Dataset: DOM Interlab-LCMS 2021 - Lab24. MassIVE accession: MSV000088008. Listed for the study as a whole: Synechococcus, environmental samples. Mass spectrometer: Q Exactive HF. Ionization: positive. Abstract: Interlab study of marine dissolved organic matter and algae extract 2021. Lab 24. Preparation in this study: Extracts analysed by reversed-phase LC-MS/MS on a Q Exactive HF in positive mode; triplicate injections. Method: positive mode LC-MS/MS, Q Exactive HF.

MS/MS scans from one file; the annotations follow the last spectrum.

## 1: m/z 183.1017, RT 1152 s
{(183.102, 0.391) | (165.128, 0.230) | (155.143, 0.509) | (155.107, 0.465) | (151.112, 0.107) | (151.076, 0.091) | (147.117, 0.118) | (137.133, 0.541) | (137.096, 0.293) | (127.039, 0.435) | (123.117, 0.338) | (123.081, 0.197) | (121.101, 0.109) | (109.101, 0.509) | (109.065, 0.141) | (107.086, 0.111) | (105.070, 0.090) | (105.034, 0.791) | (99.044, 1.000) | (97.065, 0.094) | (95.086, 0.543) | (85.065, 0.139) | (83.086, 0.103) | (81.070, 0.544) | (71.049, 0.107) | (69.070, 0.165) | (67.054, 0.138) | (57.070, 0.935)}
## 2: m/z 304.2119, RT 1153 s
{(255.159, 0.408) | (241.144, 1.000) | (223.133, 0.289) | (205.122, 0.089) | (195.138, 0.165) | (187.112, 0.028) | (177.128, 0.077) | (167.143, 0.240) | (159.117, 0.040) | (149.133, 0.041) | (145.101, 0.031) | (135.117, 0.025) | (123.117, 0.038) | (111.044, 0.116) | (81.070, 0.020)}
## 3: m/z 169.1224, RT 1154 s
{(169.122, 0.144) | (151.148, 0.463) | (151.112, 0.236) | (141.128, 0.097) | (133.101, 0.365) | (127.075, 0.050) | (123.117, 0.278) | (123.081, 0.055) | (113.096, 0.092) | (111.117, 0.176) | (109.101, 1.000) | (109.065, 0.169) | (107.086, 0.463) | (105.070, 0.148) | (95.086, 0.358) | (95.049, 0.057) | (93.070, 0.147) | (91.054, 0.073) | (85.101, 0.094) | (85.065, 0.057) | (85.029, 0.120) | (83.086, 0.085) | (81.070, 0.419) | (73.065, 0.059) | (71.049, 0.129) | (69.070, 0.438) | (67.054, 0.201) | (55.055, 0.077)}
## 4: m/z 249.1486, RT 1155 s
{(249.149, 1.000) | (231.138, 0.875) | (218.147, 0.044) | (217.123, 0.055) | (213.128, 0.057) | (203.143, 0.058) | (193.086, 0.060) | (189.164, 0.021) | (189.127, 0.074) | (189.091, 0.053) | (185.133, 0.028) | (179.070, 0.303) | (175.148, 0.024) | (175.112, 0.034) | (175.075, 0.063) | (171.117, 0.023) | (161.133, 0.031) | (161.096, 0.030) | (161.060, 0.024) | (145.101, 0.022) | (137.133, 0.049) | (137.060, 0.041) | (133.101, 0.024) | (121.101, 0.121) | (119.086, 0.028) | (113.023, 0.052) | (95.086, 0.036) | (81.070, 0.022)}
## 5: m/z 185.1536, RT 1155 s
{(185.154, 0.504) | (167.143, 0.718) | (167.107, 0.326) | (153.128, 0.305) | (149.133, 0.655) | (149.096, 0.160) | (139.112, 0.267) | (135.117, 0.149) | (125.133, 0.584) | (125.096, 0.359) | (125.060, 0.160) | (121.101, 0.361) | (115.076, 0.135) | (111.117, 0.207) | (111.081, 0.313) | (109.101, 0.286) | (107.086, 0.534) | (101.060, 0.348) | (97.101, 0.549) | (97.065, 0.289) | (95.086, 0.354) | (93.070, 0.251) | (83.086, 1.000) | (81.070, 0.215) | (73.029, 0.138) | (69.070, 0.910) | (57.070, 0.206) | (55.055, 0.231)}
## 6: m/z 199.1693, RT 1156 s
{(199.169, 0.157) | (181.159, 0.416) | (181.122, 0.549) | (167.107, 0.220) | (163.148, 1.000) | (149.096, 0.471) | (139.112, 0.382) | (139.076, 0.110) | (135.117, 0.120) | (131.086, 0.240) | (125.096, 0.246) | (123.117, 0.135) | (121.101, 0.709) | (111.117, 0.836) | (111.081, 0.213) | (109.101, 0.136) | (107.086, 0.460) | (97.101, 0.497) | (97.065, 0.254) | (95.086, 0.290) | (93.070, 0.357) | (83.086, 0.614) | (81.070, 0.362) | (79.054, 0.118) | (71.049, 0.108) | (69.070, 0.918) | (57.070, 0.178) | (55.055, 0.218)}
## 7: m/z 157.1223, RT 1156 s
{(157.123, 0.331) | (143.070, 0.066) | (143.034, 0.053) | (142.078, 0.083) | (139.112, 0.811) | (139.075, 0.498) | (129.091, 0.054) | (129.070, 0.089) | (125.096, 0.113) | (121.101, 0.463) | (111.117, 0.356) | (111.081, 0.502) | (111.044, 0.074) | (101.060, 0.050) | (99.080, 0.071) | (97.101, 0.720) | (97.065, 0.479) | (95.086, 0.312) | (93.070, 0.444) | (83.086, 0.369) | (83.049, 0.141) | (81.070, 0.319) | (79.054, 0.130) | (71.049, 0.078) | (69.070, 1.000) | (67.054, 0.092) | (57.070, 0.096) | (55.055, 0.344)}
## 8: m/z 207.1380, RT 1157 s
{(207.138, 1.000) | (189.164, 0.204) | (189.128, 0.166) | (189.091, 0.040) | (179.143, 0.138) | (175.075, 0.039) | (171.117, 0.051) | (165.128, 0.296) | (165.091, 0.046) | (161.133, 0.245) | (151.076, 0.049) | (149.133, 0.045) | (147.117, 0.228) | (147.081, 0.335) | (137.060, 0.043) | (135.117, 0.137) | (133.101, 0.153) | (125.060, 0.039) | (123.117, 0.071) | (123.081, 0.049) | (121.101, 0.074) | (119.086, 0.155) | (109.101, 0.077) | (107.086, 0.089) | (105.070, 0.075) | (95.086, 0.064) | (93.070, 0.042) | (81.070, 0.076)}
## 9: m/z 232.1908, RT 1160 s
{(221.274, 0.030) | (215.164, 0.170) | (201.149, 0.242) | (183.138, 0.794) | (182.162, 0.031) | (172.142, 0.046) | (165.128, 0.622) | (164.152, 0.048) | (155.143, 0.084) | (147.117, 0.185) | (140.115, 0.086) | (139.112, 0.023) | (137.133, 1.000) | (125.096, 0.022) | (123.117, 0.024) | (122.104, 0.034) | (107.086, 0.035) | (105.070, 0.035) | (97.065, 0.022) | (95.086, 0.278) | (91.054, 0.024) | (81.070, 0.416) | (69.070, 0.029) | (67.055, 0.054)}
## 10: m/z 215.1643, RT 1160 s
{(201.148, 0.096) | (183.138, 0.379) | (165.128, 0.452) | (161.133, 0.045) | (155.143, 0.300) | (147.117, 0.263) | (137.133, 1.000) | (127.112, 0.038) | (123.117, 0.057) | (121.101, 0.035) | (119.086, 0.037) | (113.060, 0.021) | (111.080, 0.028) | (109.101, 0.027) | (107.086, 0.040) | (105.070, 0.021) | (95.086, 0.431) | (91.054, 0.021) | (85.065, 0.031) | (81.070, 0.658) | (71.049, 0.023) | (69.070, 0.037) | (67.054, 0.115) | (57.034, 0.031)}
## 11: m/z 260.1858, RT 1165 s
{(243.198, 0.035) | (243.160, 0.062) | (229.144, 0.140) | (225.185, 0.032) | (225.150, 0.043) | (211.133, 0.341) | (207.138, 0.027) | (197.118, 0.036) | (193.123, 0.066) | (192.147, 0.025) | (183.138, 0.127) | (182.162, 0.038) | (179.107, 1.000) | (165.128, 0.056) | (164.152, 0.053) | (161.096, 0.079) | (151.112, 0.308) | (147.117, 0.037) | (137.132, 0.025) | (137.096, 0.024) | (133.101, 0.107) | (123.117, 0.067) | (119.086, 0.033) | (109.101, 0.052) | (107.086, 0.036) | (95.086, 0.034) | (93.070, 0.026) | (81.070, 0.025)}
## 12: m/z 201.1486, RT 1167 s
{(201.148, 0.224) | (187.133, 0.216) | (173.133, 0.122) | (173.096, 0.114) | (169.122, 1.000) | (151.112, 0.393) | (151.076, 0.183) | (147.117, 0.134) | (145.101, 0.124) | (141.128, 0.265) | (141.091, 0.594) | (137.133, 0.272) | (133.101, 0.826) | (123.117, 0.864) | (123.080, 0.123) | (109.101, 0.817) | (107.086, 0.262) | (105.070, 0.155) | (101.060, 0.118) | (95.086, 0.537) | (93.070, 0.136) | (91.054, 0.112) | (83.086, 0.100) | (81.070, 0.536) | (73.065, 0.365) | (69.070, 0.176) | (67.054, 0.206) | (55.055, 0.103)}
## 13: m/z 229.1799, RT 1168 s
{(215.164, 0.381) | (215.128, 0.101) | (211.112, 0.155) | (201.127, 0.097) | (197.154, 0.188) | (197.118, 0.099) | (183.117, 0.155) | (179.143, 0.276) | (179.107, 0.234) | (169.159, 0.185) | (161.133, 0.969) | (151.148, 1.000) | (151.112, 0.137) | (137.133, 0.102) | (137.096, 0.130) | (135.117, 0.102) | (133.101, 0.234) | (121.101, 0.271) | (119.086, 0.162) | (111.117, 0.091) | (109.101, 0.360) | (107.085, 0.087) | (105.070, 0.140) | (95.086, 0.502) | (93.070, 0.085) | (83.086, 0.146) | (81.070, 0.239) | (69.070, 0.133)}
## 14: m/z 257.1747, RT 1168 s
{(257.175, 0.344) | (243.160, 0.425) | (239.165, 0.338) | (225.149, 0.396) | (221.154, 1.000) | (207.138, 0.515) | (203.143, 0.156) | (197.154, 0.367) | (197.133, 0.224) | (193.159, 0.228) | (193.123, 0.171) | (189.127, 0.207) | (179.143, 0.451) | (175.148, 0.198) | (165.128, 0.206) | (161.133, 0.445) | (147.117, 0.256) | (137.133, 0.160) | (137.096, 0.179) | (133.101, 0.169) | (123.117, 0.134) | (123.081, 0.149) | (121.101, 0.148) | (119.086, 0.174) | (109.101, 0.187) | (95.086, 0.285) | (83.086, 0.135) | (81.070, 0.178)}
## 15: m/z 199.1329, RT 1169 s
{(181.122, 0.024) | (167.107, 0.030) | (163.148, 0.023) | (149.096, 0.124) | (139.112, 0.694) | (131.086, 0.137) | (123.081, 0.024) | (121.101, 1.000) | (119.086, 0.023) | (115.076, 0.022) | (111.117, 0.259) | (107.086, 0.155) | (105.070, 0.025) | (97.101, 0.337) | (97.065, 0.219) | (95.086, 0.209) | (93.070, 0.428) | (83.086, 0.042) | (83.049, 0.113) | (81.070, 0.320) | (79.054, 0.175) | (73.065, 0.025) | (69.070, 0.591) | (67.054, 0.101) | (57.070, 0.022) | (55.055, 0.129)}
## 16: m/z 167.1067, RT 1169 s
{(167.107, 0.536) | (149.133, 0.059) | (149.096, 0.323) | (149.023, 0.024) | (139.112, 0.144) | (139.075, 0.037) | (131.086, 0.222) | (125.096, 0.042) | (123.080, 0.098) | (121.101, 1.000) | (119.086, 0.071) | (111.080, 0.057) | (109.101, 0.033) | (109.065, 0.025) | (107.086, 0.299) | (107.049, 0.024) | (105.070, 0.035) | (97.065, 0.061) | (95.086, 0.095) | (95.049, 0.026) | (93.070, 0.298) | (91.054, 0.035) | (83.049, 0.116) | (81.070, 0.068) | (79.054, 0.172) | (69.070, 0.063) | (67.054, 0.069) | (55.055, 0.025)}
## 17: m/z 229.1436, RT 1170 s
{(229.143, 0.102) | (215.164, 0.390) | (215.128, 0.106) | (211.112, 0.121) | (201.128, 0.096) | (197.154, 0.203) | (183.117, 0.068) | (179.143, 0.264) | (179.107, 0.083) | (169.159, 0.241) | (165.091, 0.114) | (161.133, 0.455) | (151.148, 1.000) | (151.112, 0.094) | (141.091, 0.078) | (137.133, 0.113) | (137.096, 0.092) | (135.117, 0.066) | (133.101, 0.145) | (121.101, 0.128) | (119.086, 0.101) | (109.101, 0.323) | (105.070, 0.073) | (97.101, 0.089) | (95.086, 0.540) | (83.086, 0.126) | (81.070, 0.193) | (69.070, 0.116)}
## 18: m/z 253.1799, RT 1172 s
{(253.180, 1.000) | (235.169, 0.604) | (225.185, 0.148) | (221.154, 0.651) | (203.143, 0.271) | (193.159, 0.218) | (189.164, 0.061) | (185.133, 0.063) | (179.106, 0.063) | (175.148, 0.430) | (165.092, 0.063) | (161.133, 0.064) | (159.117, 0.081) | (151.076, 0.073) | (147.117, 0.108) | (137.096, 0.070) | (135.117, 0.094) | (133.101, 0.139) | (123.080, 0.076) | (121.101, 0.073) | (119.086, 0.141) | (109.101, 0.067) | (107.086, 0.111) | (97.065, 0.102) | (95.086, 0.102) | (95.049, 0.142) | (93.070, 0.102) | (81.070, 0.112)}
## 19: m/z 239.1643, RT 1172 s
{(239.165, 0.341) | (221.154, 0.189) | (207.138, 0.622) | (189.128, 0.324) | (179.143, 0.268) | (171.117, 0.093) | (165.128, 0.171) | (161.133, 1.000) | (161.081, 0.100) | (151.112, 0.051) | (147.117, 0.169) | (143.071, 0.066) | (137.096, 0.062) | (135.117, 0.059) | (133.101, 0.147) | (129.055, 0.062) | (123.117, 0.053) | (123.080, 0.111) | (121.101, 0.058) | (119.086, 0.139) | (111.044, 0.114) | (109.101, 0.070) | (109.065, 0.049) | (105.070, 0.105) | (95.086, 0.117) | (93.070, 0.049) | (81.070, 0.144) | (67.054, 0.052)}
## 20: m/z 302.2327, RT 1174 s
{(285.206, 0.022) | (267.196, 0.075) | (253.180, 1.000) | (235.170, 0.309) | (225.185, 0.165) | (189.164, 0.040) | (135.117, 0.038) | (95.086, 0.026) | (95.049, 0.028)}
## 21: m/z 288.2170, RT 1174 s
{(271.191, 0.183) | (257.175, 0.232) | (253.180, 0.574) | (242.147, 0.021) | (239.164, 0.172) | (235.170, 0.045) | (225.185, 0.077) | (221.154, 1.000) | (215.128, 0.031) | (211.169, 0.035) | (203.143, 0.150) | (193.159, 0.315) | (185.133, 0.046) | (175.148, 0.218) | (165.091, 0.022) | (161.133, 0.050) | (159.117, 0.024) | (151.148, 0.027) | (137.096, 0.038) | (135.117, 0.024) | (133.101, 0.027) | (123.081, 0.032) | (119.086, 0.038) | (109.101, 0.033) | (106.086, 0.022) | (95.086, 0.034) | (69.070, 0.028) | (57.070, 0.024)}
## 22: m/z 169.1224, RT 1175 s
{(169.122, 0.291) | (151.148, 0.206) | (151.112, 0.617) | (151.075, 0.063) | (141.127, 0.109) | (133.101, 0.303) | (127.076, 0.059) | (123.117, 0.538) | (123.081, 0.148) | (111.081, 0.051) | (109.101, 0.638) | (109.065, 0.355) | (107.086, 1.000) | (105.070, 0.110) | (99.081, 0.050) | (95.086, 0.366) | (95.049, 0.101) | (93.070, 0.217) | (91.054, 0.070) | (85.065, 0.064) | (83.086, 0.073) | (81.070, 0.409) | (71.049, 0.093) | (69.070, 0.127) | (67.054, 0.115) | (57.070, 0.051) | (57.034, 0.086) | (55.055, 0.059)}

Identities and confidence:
1 (183.1017): Ion C10H15O3+, likely [M+H]+ of C10H14O3; structure open.
Assigned peaks: 57.070: C4H9+; 67.054: C5H7+; 69.070: C5H9+; 71.049: C4H7O+; 81.070: C6H9+; 83.086: C6H11+; 85.065: C5H9O+ loss of C5H6O2; 95.086: C7H11+ loss of C3H4O3; 97.065: C6H9O+ loss of C4H6O2; 99.044: C5H7O2+ loss of C5H8O; 105.034: C7H5O+ loss of C3H10O2; 105.070: C8H9+ loss of C2H6O3; 107.086: C8H11+ loss of C2H4O3; 109.065: C7H9O+ loss of C3H6O2; 109.101: C8H13+ loss of C2H2O3; 121.101: C9H13+ loss of CH2O3; 123.081: C8H11O+ loss of C2H4O2; 127.039: C6H7O3+ loss of C4H8; 137.096: C9H13O+ loss of CH2O2; 151.076: C9H11O2+ loss of CH4O; 155.107: C9H15O2+ loss of CO; 183.102: C10H15O3+ precursor
2 (304.2119): Ion C15H30NO5+, likely [M+NH4]+ of C15H26O5; structure open. (p = 0.97).
Assigned peaks: 111.044: C6H7O2+; 149.133: C11H17+; 159.117: C12H15+; 167.143: C11H19O+; 177.128: C12H17O+; 195.138: C12H19O2+; 205.122: C13H17O2+ loss of C2H13NO3; 223.133: C13H19O3+ loss of C2H11NO2; 241.144: C13H21O4+ loss of C2H9NO; 255.159: C14H23O4+ loss of CH7NO
3 (169.1224): Ion C10H17O2+, likely [M+H]+ of C10H16O2; structure open. (p = 0.96).
Ranked candidates for C10H16O2 [M+H]+: 0.08 Chrysanthemic acid, CC(C)=CC1C(C(=O)O)C1(C)C; 0.08 Geranic acid, CC(C)=CCCC(C)=CC(=O)O; 0.06 jasmolactone, CC=CCCC1CCCC(=O)O1; 0.78 none of these
Assigned peaks: 55.055: C4H7+; 67.054: C5H7+; 69.070: C5H9+; 71.049: C4H7O+ loss of C6H10O; 73.065: C4H9O+ loss of C6H8O; 81.070: C6H9+ loss of C4H8O2; 83.086: C6H11+ loss of C4H6O2; 85.029: C4H5O2+ loss of C6H12; 85.065: C5H9O+ loss of C5H8O; 85.101: C6H13+ loss of C4H4O2; 91.054: C7H7+ loss of C3H10O2; 93.070: C7H9+ loss of C3H8O2; 95.049: C6H7O+ loss of C4H10O; 95.086: C7H11+ loss of C3H6O2; 105.070: C8H9+ loss of C2H8O2; 107.086: C8H11+ loss of C2H6O2; 109.065: C7H9O+ loss of C3H8O; 109.101: C8H13+ loss of C2H4O2; 111.117: C8H15+ loss of C2H2O2; 113.096: C7H13O+ loss of C3H4O; 123.081: C8H11O+ loss of C2H6O; 123.117: C9H15+ loss of CH2O2; 127.075: C7H11O2+ loss of C3H6; 133.101: C10H13+ loss of 2 H2O; 141.128: C9H17O+ loss of CO; 151.112: C10H15O+ loss of H2O; 169.122: C10H17O2+ precursor
4 (249.1486): Ion C15H21O3+, likely [M+H]+ of C15H20O3; structure open. (p = 0.77).
Assigned peaks: 95.086: C7H11+; 113.023: C5H5O3+; 121.101: C9H13+; 137.060: C8H9O2+; 137.133: C10H17+; 175.075: C11H11O2+ loss of C4H10O; 179.070: C10H11O3+ loss of C5H10; 189.091: C12H13O2+ loss of C3H8O; 189.127: C13H17O+ loss of C2H4O2; 193.086: C11H13O3+ loss of C4H8; 203.143: C14H19O+ loss of CH2O2; 213.128: C15H17O+ loss of 2 H2O; 217.123: C14H17O2+ loss of CH4O; 231.138: C15H19O2+ loss of H2O; 249.149: C15H21O3+ precursor
5 (185.1536): Composition C11H21O2+; not identified further.
Assigned peaks: 55.055: C4H7+; 57.070: C4H9+; 69.070: C5H9+; 73.029: C3H5O2+; 81.070: C6H9+; 83.086: C6H11+; 93.070: C7H9+ loss of C4H12O2; 95.086: C7H11+ loss of C4H10O2; 97.065: C6H9O+ loss of C5H12O; 97.101: C7H13+ loss of C4H8O2; 101.060: C5H9O2+ loss of C6H12; 107.086: C8H11+ loss of C3H10O2; 109.101: C8H13+ loss of C3H8O2; 111.081: C7H11O+ loss of C4H10O; 111.117: C8H15+ loss of C3H6O2; 115.076: C6H11O2+ loss of C5H10; 121.101: C9H13+ loss of C2H8O2; 125.096: C8H13O+ loss of C3H8O; 125.133: C9H17+ loss of C2H4O2; 135.117: C10H15+ loss of CH6O2; 139.112: C9H15O+ loss of C2H6O; 149.133: C11H17+ loss of 2 H2O; 153.128: C10H17O+ loss of CH4O; 167.143: C11H19O+ loss of H2O; 185.154: C11H21O2+ precursor
6 (199.1693): Composition C12H23O2+; not identified further.
Assigned peaks: 55.055: C4H7+; 57.070: C4H9+; 69.070: C5H9+; 71.049: C4H7O+; 79.054: C6H7+; 81.070: C6H9+; 83.086: C6H11+; 93.070: C7H9+; 95.086: C7H11+; 97.065: C6H9O+; 97.101: C7H13+; 107.086: C8H11+ loss of C4H12O2; 109.101: C8H13+ loss of C4H10O2; 111.081: C7H11O+ loss of C5H12O; 111.117: C8H15+ loss of C4H8O2; 121.101: C9H13+ loss of C3H10O2; 123.117: C9H15+ loss of C3H8O2; 125.096: C8H13O+ loss of C4H10O; 135.117: C10H15+ loss of C2H8O2; 139.112: C9H15O+ loss of C3H8O; 163.148: C12H19+ loss of 2 H2O; 181.159: C12H21O+ loss of H2O; 199.169: C12H23O2+ precursor
7 (157.1223): Ion C9H17O2+, likely [M+H]+ of C9H16O2; structure open.
Ranked candidates for C9H16O2 [M+H]+: 0.03 Hept-trans-2-en-1-yl acetate, CCCCC=CCOC(C)=O; 0.03 hex-2-en-1-yl propanoate, CCCC=CCOC(=O)CC; 0.03 Delta-nonalactone, CCCCC1CCCC(=O)O1; 0.03 Allyl hexanoate, C=CCOC(=O)CCCCC; 0.88 none of these
Assigned peaks: 55.055: C4H7+; 57.070: C4H9+; 67.054: C5H7+ loss of C4H10O2; 69.070: C5H9+ loss of C4H8O2; 71.049: C4H7O+ loss of C5H10O; 79.054: C6H7+ loss of C3H10O2; 81.070: C6H9+ loss of C3H8O2; 83.049: C5H7O+ loss of C4H10O; 83.086: C6H11+ loss of C3H6O2; 93.070: C7H9+ loss of C2H8O2; 95.086: C7H11+ loss of C2H6O2; 97.065: C6H9O+ loss of C3H8O; 97.101: C7H13+ loss of C2H4O2; 99.080: C6H11O+ loss of C3H6O; 101.060: C5H9O2+ loss of C4H8; 111.081: C7H11O+ loss of C2H6O; 111.117: C8H15+ loss of CH2O2; 121.101: C9H13+ loss of 2 H2O; 125.096: C8H13O+ loss of CH4O; 129.091: C7H13O2+ loss of C2H4; 139.112: C9H15O+ loss of H2O; 157.123: C9H17O2+ precursor
8 (207.1380): Composition C13H19O2+; not identified further. (p = 1.00).
Assigned peaks: 81.070: C6H9+; 93.070: C7H9+; 95.086: C7H11+; 105.070: C8H9+; 107.086: C8H11+; 109.101: C8H13+ loss of C5H6O2; 119.086: C9H11+ loss of C4H8O2; 121.101: C9H13+ loss of C4H6O2; 123.081: C8H11O+ loss of C5H8O; 123.117: C9H15+ loss of C4H4O2; 125.060: C7H9O2+ loss of C6H10; 133.101: C10H13+ loss of C3H6O2; 135.117: C10H15+ loss of C3H4O2; 137.060: C8H9O2+ loss of C5H10; 147.081: C10H11O+ loss of C3H8O; 147.117: C11H15+ loss of C2H4O2; 149.133: C11H17+ loss of C2H2O2; 151.076: C9H11O2+ loss of C4H8; 161.133: C12H17+ loss of CH2O2; 165.091: C10H13O2+ loss of C3H6; 165.128: C11H17O+ loss of C2H2O; 171.117: C13H15+ loss of 2 H2O; 179.143: C12H19O+ loss of CO; 189.128: C13H17O+ loss of H2O; 207.138: C13H19O2+ precursor
9 (232.1908): Composition C12H26NO3+; not identified further. (p = 1.00).
Assigned peaks: 67.055: C5H7+; 81.070: C6H9+; 95.086: C7H11+; 137.133: C10H17+ loss of C2H9NO3; 147.117: C11H15+ loss of CH11NO3; 155.143: C10H19O+ loss of C2H7NO2; 165.128: C11H17O+ loss of CH9NO2; 183.138: C11H19O2+ loss of CH7NO; 201.149: C11H21O3+ loss of CH5N; 215.164: C12H23O3+ loss of NH3
10 (215.1643): Composition C12H23O3+; not identified further.
Assigned peaks: 67.054: C5H7+; 81.070: C6H9+; 95.086: C7H11+; 123.117: C9H15+ loss of C3H8O3; 137.133: C10H17+ loss of C2H6O3; 147.117: C11H15+ loss of CH8O3; 155.143: C10H19O+ loss of C2H4O2; 161.133: C12H17+ loss of 3 H2O; 165.128: C11H17O+ loss of CH6O2; 183.138: C11H19O2+ loss of CH4O; 201.148: C11H21O3+ loss of CH2
11 (260.1858): Composition C13H26NO4+; not identified further. (p = 1.00).
Assigned peaks: 109.101: C8H13+; 123.117: C9H15+; 133.101: C10H13+; 151.112: C10H15O+; 161.096: C11H13O+ loss of C2H13NO3; 165.128: C11H17O+ loss of C2H9NO3; 179.107: C11H15O2+ loss of C2H11NO2; 183.138: C11H19O2+ loss of C2H7NO2; 193.123: C12H17O2+ loss of CH9NO2; 211.133: C12H19O3+ loss of CH7NO; 225.150: C13H21O3+ loss of H2O + NH3; 229.144: C12H21O4+ loss of CH5N; 243.160: C13H23O4+ loss of NH3
12 (201.1486): Ion C11H21O3+, likely [M+H]+ of C11H20O3; structure open. (p = 0.95).
Assigned peaks: 55.055: C4H7+; 67.054: C5H7+; 69.070: C5H9+; 73.065: C4H9O+; 81.070: C6H9+; 83.086: C6H11+; 91.054: C7H7+; 93.070: C7H9+; 95.086: C7H11+; 101.060: C5H9O2+; 105.070: C8H9+ loss of C3H12O3; 107.086: C8H11+ loss of C3H10O3; 109.101: C8H13+ loss of C3H8O3; 123.080: C8H11O+ loss of C3H10O2; 123.117: C9H15+ loss of C2H6O3; 133.101: C10H13+ loss of CH8O3; 137.133: C10H17+ loss of CH2O2 + H2O; 141.091: C8H13O2+ loss of C3H8O; 141.128: C9H17O+ loss of C2H4O2; 147.117: C11H15+ loss of 3 H2O; 151.112: C10H15O+ loss of CH6O2; 169.122: C10H17O2+ loss of CH4O; 187.133: C10H19O3+ loss of CH2; 201.148: C11H21O3+ precursor
13 (229.1799): Composition C13H25O3+; not identified further.
Assigned peaks: 69.070: C5H9+; 81.070: C6H9+; 83.086: C6H11+; 93.070: C7H9+; 95.086: C7H11+; 105.070: C8H9+; 107.085: C8H11+; 109.101: C8H13+; 111.117: C8H15+; 119.086: C9H11+; 121.101: C9H13+; 133.101: C10H13+ loss of C3H12O3; 135.117: C10H15+ loss of C3H10O3; 137.133: C10H17+ loss of C3H8O3; 151.112: C10H15O+ loss of C3H10O2; 151.148: C11H19+ loss of C2H6O3; 161.133: C12H17+ loss of CH8O3; 169.159: C11H21O+ loss of C2H4O2; 179.143: C12H19O+ loss of CH6O2; 197.154: C12H21O2+ loss of CH4O; 215.164: C12H23O3+ loss of CH2
14 (257.1747): Composition C14H25O4+; not identified further. (p = 1.00).
Assigned peaks: 81.070: C6H9+; 83.086: C6H11+; 95.086: C7H11+; 109.101: C8H13+; 119.086: C9H11+; 121.101: C9H13+; 123.081: C8H11O+; 123.117: C9H15+; 133.101: C10H13+; 137.096: C9H13O+; 137.133: C10H17+; 147.117: C11H15+; 161.133: C12H17+ loss of C2H8O4; 165.128: C11H17O+ loss of C3H8O3; 175.148: C13H19+ loss of CH6O4; 179.143: C12H19O+ loss of C2H6O3; 189.127: C13H17O+ loss of CH8O3; 193.123: C12H17O2+ loss of C2H8O2; 193.159: C13H21O+ loss of CH2O2 + H2O; 197.154: C12H21O2+ loss of C2H4O2; 203.143: C14H19O+ loss of 3 H2O; 207.138: C13H19O2+ loss of CH6O2; 221.154: C14H21O2+ loss of 2 H2O; 225.149: C13H21O3+ loss of CH4O; 239.165: C14H23O3+ loss of H2O; 243.160: C13H23O4+ loss of CH2; 257.175: C14H25O4+ precursor
15 (199.1329): Composition C11H19O3+; not identified further.
Assigned peaks: 55.055: C4H7+; 67.054: C5H7+; 69.070: C5H9+; 79.054: C6H7+; 81.070: C6H9+; 83.049: C5H7O+; 83.086: C6H11+; 93.070: C7H9+; 95.086: C7H11+; 97.065: C6H9O+; 97.101: C7H13+; 107.086: C8H11+ loss of C3H8O3; 111.117: C8H15+ loss of C3H4O3; 121.101: C9H13+ loss of C2H6O3; 131.086: C10H11+ loss of CH8O3; 139.112: C9H15O+ loss of C2H4O2; 149.096: C10H13O+ loss of CH6O2
16 (167.1067): Composition C10H15O2+; not identified further.
Assigned peaks: 67.054: C5H7+; 69.070: C5H9+ loss of C5H6O2; 79.054: C6H7+ loss of C4H8O2; 81.070: C6H9+ loss of C4H6O2; 83.049: C5H7O+ loss of C5H8O; 93.070: C7H9+ loss of C3H6O2; 95.086: C7H11+ loss of C3H4O2; 97.065: C6H9O+ loss of C4H6O; 107.086: C8H11+ loss of C2H4O2; 111.080: C7H11O+ loss of C3H4O; 119.086: C9H11+ loss of CH4O2; 121.101: C9H13+ loss of CH2O2; 123.080: C8H11O+ loss of C2H4O; 125.096: C8H13O+ loss of C2H2O; 131.086: C10H11+ loss of 2 H2O; 139.112: C9H15O+ loss of CO; 149.096: C10H13O+ loss of H2O; 167.107: C10H15O2+ precursor
17 (229.1436): Ion C12H21O4+, likely [M+H]+ of C12H20O4; structure open.
Assigned peaks: 69.070: C5H9+; 81.070: C6H9+; 83.086: C6H11+; 95.086: C7H11+; 97.101: C7H13+; 105.070: C8H9+; 109.101: C8H13+; 119.086: C9H11+; 121.101: C9H13+; 133.101: C10H13+ loss of C2H8O4; 135.117: C10H15+ loss of C2H6O4; 137.096: C9H13O+ loss of C3H8O3; 137.133: C10H17+ loss of C2H4O4; 141.091: C8H13O2+ loss of C4H8O2; 151.112: C10H15O+ loss of C2H6O3; 151.148: C11H19+ loss of CH2O4; 165.091: C10H13O2+ loss of C2H8O2; 179.107: C11H15O2+ loss of CH6O2; 215.128: C11H19O4+ loss of CH2; 229.143: C12H21O4+ precursor
18 (253.1799): Composition C15H25O3+; not identified further.
Assigned peaks: 81.070: C6H9+; 93.070: C7H9+; 95.049: C6H7O+; 95.086: C7H11+; 97.065: C6H9O+; 107.086: C8H11+; 109.101: C8H13+; 119.086: C9H11+; 121.101: C9H13+; 123.080: C8H11O+; 133.101: C10H13+; 135.117: C10H15+; 137.096: C9H13O+; 147.117: C11H15+; 151.076: C9H11O2+; 159.117: C12H15+ loss of C3H10O3; 161.133: C12H17+ loss of C3H8O3; 165.092: C10H13O2+ loss of C5H12O; 175.148: C13H19+ loss of C2H6O3; 179.106: C11H15O2+ loss of C4H10O; 185.133: C14H17+ loss of CH8O3; 189.164: C14H21+ loss of CH2O2 + H2O; 193.159: C13H21O+ loss of C2H4O2; 203.143: C14H19O+ loss of CH6O2; 221.154: C14H21O2+ loss of CH4O; 225.185: C14H25O2+ loss of CO; 235.169: C15H23O2+ loss of H2O; 253.180: C15H25O3+ precursor
19 (239.1643): Composition C14H23O3+; not identified further. (p = 1.00).
Assigned peaks: 67.054: C5H7+; 81.070: C6H9+; 93.070: C7H9+; 95.086: C7H11+; 105.070: C8H9+; 109.065: C7H9O+; 109.101: C8H13+; 111.044: C6H7O2+; 119.086: C9H11+; 121.101: C9H13+; 123.080: C8H11O+; 123.117: C9H15+; 129.055: C6H9O3+; 133.101: C10H13+; 135.117: C10H15+; 137.096: C9H13O+; 143.071: C7H11O3+ loss of C7H12; 147.117: C11H15+ loss of C3H8O3; 151.112: C10H15O+ loss of C4H8O2; 161.133: C12H17+ loss of C2H6O3; 165.128: C11H17O+ loss of C3H6O2; 171.117: C13H15+ loss of CH8O3; 179.143: C12H19O+ loss of C2H4O2; 189.128: C13H17O+ loss of CH6O2; 207.138: C13H19O2+ loss of CH4O; 221.154: C14H21O2+ loss of H2O; 239.165: C14H23O3+ precursor
20 (302.2327): Composition C16H32NO4+; not identified further.
Assigned peaks: 189.164: C14H21+; 225.185: C14H25O2+ loss of C2H7NO2; 235.170: C15H23O2+ loss of CH9NO2; 253.180: C15H25O3+ loss of CH7NO; 267.196: C16H27O3+ loss of H2O + NH3
21 (288.2170): Composition C15H30NO4+; not identified further. (p = 1.00).
Assigned peaks: 161.133: C12H17+; 175.148: C13H19+; 185.133: C14H17+; 193.159: C13H21O+ loss of C2H9NO3; 203.143: C14H19O+ loss of CH11NO3; 221.154: C14H21O2+ loss of CH9NO2; 225.185: C14H25O2+ loss of CH5NO2; 235.170: C15H23O2+ loss of 2 H2O + NH3; 239.164: C14H23O3+ loss of CH7NO; 253.180: C15H25O3+ loss of H2O + NH3; 257.175: C14H25O4+ loss of CH5N; 271.191: C15H27O4+ loss of NH3
22 (169.1224): Composition C10H17O2+; not identified further.
Assigned peaks: 55.055: C4H7+; 57.034: C3H5O+; 57.070: C4H9+; 67.054: C5H7+; 69.070: C5H9+; 71.049: C4H7O+ loss of C6H10O; 81.070: C6H9+ loss of C4H8O2; 83.086: C6H11+ loss of C4H6O2; 85.065: C5H9O+ loss of C5H8O; 91.054: C7H7+ loss of C3H10O2; 93.070: C7H9+ loss of C3H8O2; 95.049: C6H7O+ loss of C4H10O; 95.086: C7H11+ loss of C3H6O2; 99.081: C6H11O+ loss of C4H6O; 105.070: C8H9+ loss of C2H8O2; 107.086: C8H11+ loss of C2H6O2; 109.065: C7H9O+ loss of C3H8O; 109.101: C8H13+ loss of C2H4O2; 111.081: C7H11O+ loss of C3H6O; 123.081: C8H11O+ loss of C2H6O; 123.117: C9H15+ loss of CH2O2; 127.076: C7H11O2+ loss of C3H6; 133.101: C10H13+ loss of 2 H2O; 141.127: C9H17O+ loss of CO; 151.112: C10H15O+ loss of H2O; 169.122: C10H17O2+ precursor
